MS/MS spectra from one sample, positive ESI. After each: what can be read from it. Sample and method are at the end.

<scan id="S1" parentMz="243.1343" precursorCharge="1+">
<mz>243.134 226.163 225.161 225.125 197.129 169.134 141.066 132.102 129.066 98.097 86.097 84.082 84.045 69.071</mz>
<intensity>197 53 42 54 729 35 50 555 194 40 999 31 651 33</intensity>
<label>"precursor" "" "" "C11H17N2O3+ (H2O lost)" "C10H17N2O2+ (CH2O2 lost)" "" "C6H9N2O2+" "C6H14NO2+" "C5H9N2O2+" "" "C5H12N+" "" "C4H6NO+" ""</label>
</scan>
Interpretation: Ion formula C11H19N2O4+; adduct and structure open. Class: Carboxylic acids and derivatives. Retention time: 0.6 min.

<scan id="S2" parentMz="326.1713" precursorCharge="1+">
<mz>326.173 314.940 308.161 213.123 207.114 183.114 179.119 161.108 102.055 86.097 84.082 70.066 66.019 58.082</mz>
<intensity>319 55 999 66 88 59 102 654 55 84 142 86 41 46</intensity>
<label>"precursor" "" "C15H22N3O4+ (H2O lost)" "C10H17N2O3+" "C11H15N2O2+" "C9H15N2O2+" "C10H15N2O+" "C10H13N2+" "C4H8NO2+" "C5H12N+" "C5H10N+" "C4H8N+" "" ""</label>
</scan>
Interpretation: Ion formula C15H24N3O5+; adduct and structure open. Retention time: 0.7 min.
Ranked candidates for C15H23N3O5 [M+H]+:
0.15 O=C(O)C1CCCN1C(=O)C1CCCN1C(=O)C1CC(O)CN1
0.85 other

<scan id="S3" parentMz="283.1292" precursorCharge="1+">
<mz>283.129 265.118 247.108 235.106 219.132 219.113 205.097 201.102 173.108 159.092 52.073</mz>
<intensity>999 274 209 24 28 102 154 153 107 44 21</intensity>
<label>"precursor" "C13H17N2O4+ (H2O lost)" "C13H15N2O3+ (2 H2O lost)" "" "" "C12H15N2O2+ (CH2O2 + H2O lost)" "C11H13N2O2+ (C2H6O3 lost)" "C12H13N2O+ (CH6O4 lost)" "C11H13N2+" "C10H11N2+" ""</label>
</scan>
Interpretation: Ion formula C13H19N2O5+; adduct and structure open. Retention time: 0.8 min.

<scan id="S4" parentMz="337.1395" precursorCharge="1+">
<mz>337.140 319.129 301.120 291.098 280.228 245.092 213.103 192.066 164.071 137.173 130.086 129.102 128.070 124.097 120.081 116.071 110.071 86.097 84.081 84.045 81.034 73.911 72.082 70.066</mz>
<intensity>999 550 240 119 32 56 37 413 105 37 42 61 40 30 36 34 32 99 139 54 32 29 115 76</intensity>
<label>"precursor" "C16H19N2O5+ (H2O lost)" "C16H17N2O4+ (2 H2O lost)" "C14H15N2O5+ (C2H6O lost)" "" "C13H13N2O3+ (C3H8O3 lost)" "C13H13N2O+" "C10H10NO3+" "C9H10NO2+" "" "C6H12NO2+" "C6H13N2O+" "" "" "C8H10N+" "C5H10NO2+" "" "C5H12N+" "C5H10N+" "C4H6NO+" "C5H5O+" "" "C4H10N+" "C4H8N+"</label>
</scan>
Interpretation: Tentative composition C16H21N2O6+. Retention time: 0.5 min.

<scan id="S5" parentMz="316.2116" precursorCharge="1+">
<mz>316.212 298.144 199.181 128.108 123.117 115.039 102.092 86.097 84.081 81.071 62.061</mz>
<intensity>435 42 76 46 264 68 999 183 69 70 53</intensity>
<label>"precursor" "" "" "C7H14NO+" "C9H15+" "C5H7O3+" "C5H12NO+" "C5H12N+" "C5H10N+" "C6H9+" "C2H8NO+"</label>
</scan>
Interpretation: Ion C16H30NO5+, likely [M+H]+ of C16H29NO5; structure open. Class: Fatty Acyls. Retention time: 1.9 min.
Ranked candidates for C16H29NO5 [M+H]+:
0.10 COC(=O)CCC(=O)OCCN1C(C)(C)CC(O)CC1(C)C
0.04 CC1(C)CC(OC(=O)CCCC(=O)O)CC(C)(C)N1CCO (in silico)
0.04 COC(=O)CCC(=O)OC1CC(C)(C)N(CCO)C(C)(C)C1 (in silico)
0.82 other

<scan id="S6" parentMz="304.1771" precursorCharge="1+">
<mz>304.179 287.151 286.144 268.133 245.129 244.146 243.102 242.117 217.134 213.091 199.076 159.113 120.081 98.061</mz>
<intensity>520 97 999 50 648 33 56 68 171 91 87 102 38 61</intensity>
<label>"precursor" "C15H19N4O2+ (NH3 lost)" "C15H18N4O2+•" "" "C14H17N2O2+ (CH5N3 lost)" "" "" "" "C13H17N2O+ (C2H5N3O lost)" "" "" "C7H15N2O2+" "" "C5H8NO+"</label>
</scan>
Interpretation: Ion C15H22N5O2+, likely [M+H]+ of C15H21N5O2; structure open. Retention time: 0.7 min.
Ranked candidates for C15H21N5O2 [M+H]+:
0.48 N=C(N)NCCCC1NC(=O)C(Cc2ccccc2)NC1=O
0.52 other

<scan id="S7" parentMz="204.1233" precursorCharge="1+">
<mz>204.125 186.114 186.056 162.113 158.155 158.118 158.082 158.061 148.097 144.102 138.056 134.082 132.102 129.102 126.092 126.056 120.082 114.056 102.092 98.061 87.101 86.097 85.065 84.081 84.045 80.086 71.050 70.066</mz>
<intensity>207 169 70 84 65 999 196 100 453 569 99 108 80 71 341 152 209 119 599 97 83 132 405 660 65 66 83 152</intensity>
<label>"precursor" "" "" "C7H16NO3+ (C2H2O lost)" "" "C8H16NO2+ (CH2O2 lost)" "C7H12NO3+ (C2H6O lost)" "" "C6H14NO3+ (C3H4O lost)" "C7H14NO2+ (C2H4O2 lost)" "C7H8NO2+ (C2H10O2 lost)" "C5H12NO3+ (C4H6O lost)" "C6H14NO2+ (C3H4O2 lost)" "" "C7H12NO+ (C2H6O3 lost)" "C6H8NO2+ (C3H10O2 lost)" "C8H10N+ (CH8O4 lost)" "C5H8NO2+ (C4H10O2 lost)" "C5H12NO+" "C5H8NO+" "" "C5H12N+" "C5H9O+" "C5H10N+" "C4H6NO+" "" "C4H7O+" "C4H8N+"</label>
</scan>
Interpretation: Ion formula C9H18NO4+; adduct and structure open. Class: Carboxylic acids and derivatives. Retention time: 0.6 min.

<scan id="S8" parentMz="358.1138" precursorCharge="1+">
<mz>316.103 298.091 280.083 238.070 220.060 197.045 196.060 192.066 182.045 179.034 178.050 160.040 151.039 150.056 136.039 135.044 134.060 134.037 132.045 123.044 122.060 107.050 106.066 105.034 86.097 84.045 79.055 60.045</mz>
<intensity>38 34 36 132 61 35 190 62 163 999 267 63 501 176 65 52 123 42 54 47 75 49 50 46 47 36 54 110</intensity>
<label>"" "" "" "" "C11H10NO4+" "" "C9H10NO4+" "C10H10NO3+" "C8H8NO4+" "C9H7O4+" "C9H8NO3+" "C9H6NO2+" "C8H7O3+" "C8H8NO2+" "C7H6NO2+" "C8H7O2+" "C8H8NO+" "" "C8H6NO+" "C7H7O2+" "C7H8NO+" "C7H7O+" "C7H8N+" "C7H5O+" "C5H12N+" "" "C6H7+" "C2H6NO+"</label>
</scan>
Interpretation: Ion formula C15H20NO9+; adduct and structure open. Class: Carboxylic acids and derivatives. Retention time: 0.9 min.

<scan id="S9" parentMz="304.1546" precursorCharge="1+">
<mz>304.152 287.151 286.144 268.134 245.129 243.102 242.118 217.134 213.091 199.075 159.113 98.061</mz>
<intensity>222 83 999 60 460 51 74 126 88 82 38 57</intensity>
<label>"precursor" "" "C17H20NO3+ (H2O lost)" "C17H18NO2+ (2 H2O lost)" "" "C15H15O3+ (C2H7NO lost)" "C15H16NO2+ (C2H6O2 lost)" "" "C14H13O2+ (C3H9NO2 lost)" "C13H11O2+" "" "C5H8NO+"</label>
</scan>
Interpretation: Ion C17H22NO4+, likely [M+H]+ of C17H21NO4; structure open. Retention time: 0.8 min.
Ranked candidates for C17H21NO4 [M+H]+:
0.38 nor-6-Oxycodol, COc1ccc2c3c1OC1C(O)CCC4(O)C(C2)NCCC314
0.11 Hydromorphinol, CN1CCC23c4c5ccc(O)c4OC2C(O)CCC3(O)C1C5
0.07 COc1ccc2c(c1O)C13CCNC(C2)C1(O)CCC(=O)C3
0.44 other

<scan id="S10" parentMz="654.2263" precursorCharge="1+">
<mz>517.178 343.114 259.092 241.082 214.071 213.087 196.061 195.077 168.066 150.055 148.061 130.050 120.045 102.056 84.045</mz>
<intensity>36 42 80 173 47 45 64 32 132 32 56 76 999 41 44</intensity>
<label>"" "" "C10H15N2O6+" "C8H11N5O4+•" "C9H12NO5+" "C9H13N2O4+" "C9H10NO4+" "" "C8H10NO3+" "" "C5H10NO4+" "C5H8NO3+" "C7H6NO+" "C4H8NO2+" "C4H6NO+"</label>
</scan>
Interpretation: Ion C27H36N5O14+, likely [M+H]+ of C27H35N5O14; structure open. Class: Carboxylic acids and derivatives. Retention time: 0.5 min.
Ranked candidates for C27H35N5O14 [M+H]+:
0.22 Nc1ccc(C(=O)NC(CCC(=O)NC(CCC(=O)NC(CCC(=O)NC(CCC(=O)O)C(=O)O)C(=O)O)C(=O)O)C(=O)O)cc1 (in silico)
0.78 other

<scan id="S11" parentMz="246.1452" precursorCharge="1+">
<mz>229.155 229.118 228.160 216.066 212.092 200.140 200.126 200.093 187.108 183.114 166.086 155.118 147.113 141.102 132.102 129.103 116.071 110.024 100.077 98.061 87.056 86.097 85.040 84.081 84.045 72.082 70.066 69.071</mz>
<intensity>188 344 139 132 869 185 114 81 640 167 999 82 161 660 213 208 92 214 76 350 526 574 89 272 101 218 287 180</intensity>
<label>"" "" "" "" "" "C9H18N3O2+ (CH2O2 lost)" "" "C9H14NO4+ (CH6N2 lost)" "C8H15N2O3+ (C2H5NO lost)" "C9H15N2O2+ (CH5NO2 lost)" "C9H12NO2+ (CH8N2O2 lost)" "C8H15N2O+ (C2H5NO3 lost)" "C6H15N2O2+ (C4H5NO2 lost)" "C7H13N2O+" "C6H14NO2+" "C6H13N2O+" "C5H10NO2+" "C5H4NO2+" "C5H10NO+" "C5H8NO+" "C3H7N2O+" "C5H12N+" "C3H5N2O+" "C5H10N+" "C4H6NO+" "C4H10N+" "C4H8N+" "C5H9+"</label>
</scan>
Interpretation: Ion C10H20N3O4+, likely [M+H]+ of C10H19N3O4; structure open. Class: Carboxylic acids and derivatives. Retention time: 0.5 min.
Ranked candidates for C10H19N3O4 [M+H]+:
0.18 Asparaginyl-Isoleucine, CCC(C)C(NC(=O)C(N)CC(N)=O)C(=O)O
0.04 Asn-Leu, CC(C)CC(NC(=O)C(N)CC(N)=O)C(=O)O
0.78 other

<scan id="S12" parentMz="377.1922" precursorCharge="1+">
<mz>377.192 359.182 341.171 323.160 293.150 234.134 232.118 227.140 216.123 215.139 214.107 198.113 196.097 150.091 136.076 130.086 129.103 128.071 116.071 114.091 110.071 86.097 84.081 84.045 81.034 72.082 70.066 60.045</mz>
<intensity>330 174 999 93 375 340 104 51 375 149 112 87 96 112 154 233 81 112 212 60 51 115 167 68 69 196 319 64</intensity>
<label>"precursor" "C16H27N2O7+ (H2O lost)" "C16H25N2O6+ (2 H2O lost)" "C16H23N2O5+ (3 H2O lost)" "C15H21N2O4+ (CH8O4 lost)" "C10H20NO5+" "C10H18NO5+" "C11H19N2O3+" "C10H18NO4+" "C10H19N2O3+" "C10H16NO4+" "C10H16NO3+" "C10H14NO3+" "C9H12NO+" "C8H10NO+" "C6H12NO2+" "C6H13N2O+" "C6H10NO2+" "C5H10NO2+" "C6H12NO+" "" "C5H12N+" "C5H10N+" "C4H6NO+" "C5H5O+" "C4H10N+" "C4H8N+" "C2H6NO+"</label>
</scan>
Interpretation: Ion C16H29N2O8+, likely [M+H]+ of C16H28N2O8; structure open. Class: Carboxylic acids and derivatives. Retention time: 0.5 min.
Ranked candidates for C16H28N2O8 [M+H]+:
0.09 CC(C)C(NCC(=O)C(O)C(O)C(O)CO)C(=O)N1CCCC1C(=O)O (in silico)
0.05 CC(C)C(NCC1(O)OC(CO)C(O)C1O)C(=O)N1CCCC1C(=O)O (in silico)
0.86 other

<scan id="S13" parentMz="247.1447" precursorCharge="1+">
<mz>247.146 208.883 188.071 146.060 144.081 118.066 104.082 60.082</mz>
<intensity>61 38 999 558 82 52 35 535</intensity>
<label>"precursor" "" "C11H10NO2+ (C3H9N lost)" "C9H8NO+" "C10H10N+" "C8H8N+ from *c1c[nH]c2ccccc12" "" "C3H10N+ protonated trimethylamine"</label>
</scan>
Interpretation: [M+H]+, C14H18N2O2, C[N+](C)(C)C(Cc1c[nH]c2ccccc12)C(=O)[O-], Hypaphorine [level 2]. (Carboxylic acids and derivatives). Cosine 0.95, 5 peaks. Retention time: 1.2 min.

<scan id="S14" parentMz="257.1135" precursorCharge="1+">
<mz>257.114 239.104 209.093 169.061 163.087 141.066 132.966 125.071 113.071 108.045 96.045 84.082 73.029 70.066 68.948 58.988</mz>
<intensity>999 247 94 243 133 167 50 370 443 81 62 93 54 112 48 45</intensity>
<label>"precursor" "C11H15N2O4+ (H2O lost)" "C10H13N2O3+ (CH4O2 lost)" "C7H9N2O3+ (C4H8O2 lost)" "C9H11N2O+ (C2H6O4 lost)" "C6H9N2O2+" "" "C6H9N2O+" "C5H9N2O+" "C6H6NO+" "C5H6NO+" "C5H10N+" "C3H5O2+" "C4H8N+" "" ""</label>
</scan>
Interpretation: Ion formula C11H17N2O5+; adduct and structure open. Retention time: 0.6 min.
Ranked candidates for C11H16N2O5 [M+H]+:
0.22 1-(beta-Ribofuranosyl)-1,4-dihydronicotinamide, NC(=O)C1=CN(C2OC(CO)C(O)C2O)C=CC1
0.05 C#CCCC(=O)NC1C(=N)OC(CO)C(O)C1O
0.04 C=C1NC(=O)C(C)=CN1C1OC(CO)C(O)C1O
0.03 edoxudine, CCc1cn(C2CC(O)C(CO)O2)c(=O)[nH]c1=O
0.03 O=C1NC2OCCC2=CN1C1CC(O)C(CO)O1
0.63 other

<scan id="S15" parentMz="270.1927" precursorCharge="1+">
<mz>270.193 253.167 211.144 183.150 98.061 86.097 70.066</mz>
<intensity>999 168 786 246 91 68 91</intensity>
<label>"precursor" "C12H21N4O2+ (NH3 lost)" "C11H19N2O2+ (CH5N3 lost)" "C10H19N2O+ (C2H5N3O lost)" "C5H8NO+" "C5H12N+" "C4H8N+"</label>
</scan>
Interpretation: Ion C12H24N5O2+, likely [M+H]+ of C12H23N5O2; structure open. Class: Carboxylic acids and derivatives. Retention time: 0.8 min.
Ranked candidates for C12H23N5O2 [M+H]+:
0.44 cyclo(L-Leu-Arg), CC(C)CC1NC(=O)C(CCCNC(=N)N)NC1=O
0.07 CCC(C)C1NC(=O)C(CCCNC(=N)N)NC1=O (in silico)
0.49 other

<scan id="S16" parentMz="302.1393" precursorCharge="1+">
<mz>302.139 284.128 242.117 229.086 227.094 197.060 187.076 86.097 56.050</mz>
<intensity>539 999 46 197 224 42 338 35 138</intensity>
<label>"precursor" "C17H18NO3+ (H2O lost)" "" "C14H13O3+ (C3H7NO lost)" "C14H13NO2+•" "C13H9O2+" "C12H11O2+" "" "C3H6N+"</label>
</scan>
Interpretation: Ion C17H20NO4+, likely [M+H]+ of C17H19NO4; structure open. Class: Phenanthrenes and derivatives. Retention time: 1.6 min.
Ranked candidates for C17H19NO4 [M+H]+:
0.42 Noroxycodone, COc1ccc2c3c1OC1C(=O)CCC4(O)C(C2)NCCC314
0.09 Oxymorphone, CN1CCC23c4c5ccc(O)c4OC2C(=O)CCC3(O)C1C5
0.08 COc1ccc2c3c1OC1C(=O)CCC4C(NCCC314)C2O
0.06 COc1ccc2c3c1OC1C(O)CCC4(O)C5N(C)C25CC314
0.05 CC1CC(=O)C2Oc3c(O)ccc4c3C23CCNC(C4)C13O
0.30 other

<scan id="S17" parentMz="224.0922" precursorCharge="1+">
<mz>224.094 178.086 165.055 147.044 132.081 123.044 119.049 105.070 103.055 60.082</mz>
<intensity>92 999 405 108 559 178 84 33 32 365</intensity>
<label>"precursor" "C10H12NO2+ (CH2O2 lost)" "C9H9O3+ (C2H5NO lost)" "C9H7O2+ (C2H7NO2 lost)" "C9H10N+ (C2H4O4 lost)" "C7H7O2+" "C8H7O+" "C8H9+" "C8H7+" ""</label>
</scan>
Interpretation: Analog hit: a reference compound | O=C(O)CNC(Cc1ccc(O)cc1)C(=O)O | [M+H]+ | delta -15.9949 | -O. Likely C11H13NO4, observed as [M+H]+. Most simply one oxygen fewer (a deoxy form), position undetermined. The formula is firmer than the structure. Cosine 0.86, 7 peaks. Retention time: 0.6 min.

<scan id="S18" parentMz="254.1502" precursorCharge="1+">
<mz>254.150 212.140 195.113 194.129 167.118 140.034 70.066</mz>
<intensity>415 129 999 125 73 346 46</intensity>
<label>"precursor" "C10H18N3O2+ (C2H2O lost)" "C10H15N2O2+ (C2H5NO lost)" "C10H16N3O+ (C2H4O2 lost)" "C9H15N2O+ (C3H5NO2 lost)" "C6H6NO3+" "C4H8N+"</label>
</scan>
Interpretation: Ion C12H20N3O3+, likely [M+H]+ of C12H19N3O3; structure open. Class: Carboxylic acids and derivatives. Retention time: 0.6 min.
Ranked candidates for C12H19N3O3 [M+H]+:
0.22 CC(=O)NCCCC1NC(=O)C2CCCN2C1=O (in silico)
0.78 other

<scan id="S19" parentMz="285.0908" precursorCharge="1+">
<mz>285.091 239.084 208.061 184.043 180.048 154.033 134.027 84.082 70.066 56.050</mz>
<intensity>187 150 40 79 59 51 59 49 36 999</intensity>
<label>"precursor" "" "C10H10NO4+ (C2H7NS lost)" "C8H10NO2S+" "C9H10NOS+" "C7H8NOS+" "C4H8NO2S+" "C5H10N+" "" "C3H6N+"</label>
</scan>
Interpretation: Ion C12H17N2O4S+, likely [M+H]+ of C12H16N2O4S; structure open. Class: Carboxylic acids and derivatives. Retention time: 0.6 min.
Ranked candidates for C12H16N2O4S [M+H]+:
0.22 CC(=O)Nc1ccc(O)c(SCCC(N)C(=O)O)c1 (in silico)
0.78 other

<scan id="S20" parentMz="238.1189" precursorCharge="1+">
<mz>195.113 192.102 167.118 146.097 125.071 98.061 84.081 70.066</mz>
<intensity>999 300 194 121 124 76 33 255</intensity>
<label>"C10H15N2O2+ (HNCO lost)" "" "C9H15N2O+ (C2HNO2 lost)" "C10H12N+ (CH4N2O3 lost)" "C6H9N2O+" "C5H8NO+" "" "C4H8N+"</label>
</scan>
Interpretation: Ion formula C11H16N3O3+; adduct and structure open. Retention time: 0.5 min.

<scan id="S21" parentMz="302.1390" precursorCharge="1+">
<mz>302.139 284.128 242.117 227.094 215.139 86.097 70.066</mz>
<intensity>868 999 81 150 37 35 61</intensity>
<label>"precursor" "C17H18NO3+ (H2O lost)" "C15H16NO2+ (C2H4O2 lost)" "" "" "" "C4H8N+"</label>
</scan>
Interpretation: [M+H]+, C17H19NO4, CN1CCC23c4c5ccc(O)c4OC2C(=O)CCC3(O)C1C5, Oxymorphone [level 2]. (Phenanthrenes and derivatives). Retention time: 0.5 min.

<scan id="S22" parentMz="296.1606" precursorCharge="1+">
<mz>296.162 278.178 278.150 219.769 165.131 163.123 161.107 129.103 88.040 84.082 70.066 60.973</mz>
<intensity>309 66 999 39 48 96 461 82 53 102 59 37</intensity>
<label>"precursor" "" "C14H20N3O3+ (H2O lost)" "" "" "C10H15N2+" "C10H13N2+" "C6H13N2O+" "C3H6NO2+" "C5H10N+" "C4H8N+" ""</label>
</scan>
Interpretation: Tentative composition C14H22N3O4+. Another ion of the same compound would help confirm this. Retention time: 0.7 min.

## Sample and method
Organism or sample type: Homo sapiens
Instrument: Q Exactive
Run details: time: visit T3; material: feces; clinical group: rheumatoid arthritis; extract: methanol-water (1:1); treatment: anti-inflammatory diet; method: C18 reverse phase, ESI positive, Q Exactive
Data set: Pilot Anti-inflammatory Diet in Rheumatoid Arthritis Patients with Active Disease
